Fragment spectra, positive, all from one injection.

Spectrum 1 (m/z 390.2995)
299.1094=5
269.2339=4
263.1274=3
249.1723=3
209.1279=3
184.2218=5
168.0908=3
167.0880=4
166.0847=31 = C9H12NO2+
164.1276=4
158.1253=3
150.0593=12
149.0591=5 = C9H9O2+
149.0221=9
131.0491=4 = C9H7O+
126.9868=3
123.1195=4
122.0887=3
121.0843=14
120.1199=6
120.0813=100 = C8H10N+
120.0594=3
110.1098=5
109.1275=4
109.1005=3 = C8H13+
107.0465=4
103.0527=6 = C8H7+
67.0584=4
Call: Formula C24H39NO3, ion [M+H]+. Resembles Phe-C15:0 (CCCCCCCCCCCCCCC(=O)NC(Cc1ccccc1)C(=O)O) but not peak for peak; possibly an isomer. Chain, branch and double-bond positions are not determined. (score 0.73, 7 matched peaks). Observed at 8.1 min.

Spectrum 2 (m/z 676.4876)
537.4818=16
536.4758=31
535.4698=100 = C34H63O4+ (C2H8NO4P lost)
532.4395=4 = C33H58NO4+ (C3H13O4P lost)
353.2685=5 = C21H37O4+
352.2538=12
351.2486=100
350.2604=5
349.2719=5 = C22H37O3+
349.2267=4
321.2344=5
311.2551=6 = C19H35O3+
305.2439=12
303.2300=6 = C20H31O2+
297.2434=5 = C18H33O3+
287.2589=4 = C17H35O3+
280.2570=4
268.2626=6 = C17H34NO+
233.1234=4
184.0708=5
164.0020=4
137.1339=6 = C10H17+
120.9650=4
111.1132=4
109.1012=6 = C8H13+
107.0883=4
97.1009=4 = C7H13+
95.0846=6 = C7H11+
Call: phosphatidylethanolamine; PE 31:1; C36H70NO8P; [M+H]+. Only the total of carbons and double bonds is known. Observed at 8.1 min.

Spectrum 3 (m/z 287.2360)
287.2356=100 = precursor
285.2216=36
269.2255=24 = C20H29+ (H2O lost)
259.2027=18 = C18H27O+ (C2H4 lost)
230.1978=12
227.1799=15 = C17H23+ (C3H8O lost)
217.1584=19 = C15H21O+ (C5H10 lost)
186.1415=18
171.1177=14 = C13H15+ (C7H16O lost)
161.0967=22 = C11H13O+ (C9H18 lost)
157.0997=19 = C12H13+ (C8H18O lost)
155.0856=14 = C12H11+ (C8H20O lost)
151.1063=15
149.1294=12
149.0972=20 = C10H13O+ (C10H18 lost)
147.1179=31 = C11H15+ (C9H16O lost)
145.1005=25 = C11H13+ (C9H18O lost)
143.0830=23
137.0925=16
136.0889=14
135.9702=13
135.1195=27
135.0795=46 = C9H11O+ (C11H20 lost)
121.1013=14 = C9H13+ (C11H18O lost)
121.0639=23 = C8H9O+ (C12H22 lost)
109.1050=17
95.0863=17 = C7H11+ (C13H20O lost)
93.0672=15
Call: Ion formula C20H31O+; adduct and structure open. Observed at 8.2 min.

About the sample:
Source given for the study: environmental samples
Instrument: maXis
Study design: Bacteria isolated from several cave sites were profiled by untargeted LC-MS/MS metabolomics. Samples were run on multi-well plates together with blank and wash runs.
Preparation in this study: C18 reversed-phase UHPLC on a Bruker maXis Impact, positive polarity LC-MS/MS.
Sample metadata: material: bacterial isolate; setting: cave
Dataset: Cave Bacteria Metabolic Profiling
Repository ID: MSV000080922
